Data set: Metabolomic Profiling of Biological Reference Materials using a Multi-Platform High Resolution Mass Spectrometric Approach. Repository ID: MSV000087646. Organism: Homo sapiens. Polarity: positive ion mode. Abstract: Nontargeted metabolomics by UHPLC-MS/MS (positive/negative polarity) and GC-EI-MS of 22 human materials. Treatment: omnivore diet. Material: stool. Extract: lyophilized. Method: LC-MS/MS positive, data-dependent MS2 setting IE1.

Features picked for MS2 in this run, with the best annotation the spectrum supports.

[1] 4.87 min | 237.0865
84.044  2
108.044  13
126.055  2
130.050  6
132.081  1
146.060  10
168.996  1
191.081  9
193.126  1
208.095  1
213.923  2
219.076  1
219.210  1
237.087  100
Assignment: The ion is C11H13N2O4+. Confidence 0.99.
Assigned peaks: 84.044 C4H6NO+; 108.044 C6H6NO+; 126.055 C6H8NO2+; 130.050 C5H8NO3+; 132.081 C9H10N+; 146.060 C9H8NO+; 191.081 C10H11N2O2+; 219.076 C11H11N2O3+; 237.087 C11H13N2O4+ precursor

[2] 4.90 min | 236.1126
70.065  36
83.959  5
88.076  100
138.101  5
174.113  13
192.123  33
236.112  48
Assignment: The ion is C9H18NO6+. Confidence 0.97.
Assigned peaks: 70.065 C4H8N+; 88.076 C4H10NO+; 174.113 C8H16NO3+; 192.123 C8H18NO4+; 236.112 C9H18NO6+ precursor

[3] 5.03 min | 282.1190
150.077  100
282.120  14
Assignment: The ion is C11H16N5O4+. Confidence 0.92.
Assigned peaks: 150.077 C6H8N5+; 282.120 C11H16N5O4+ precursor
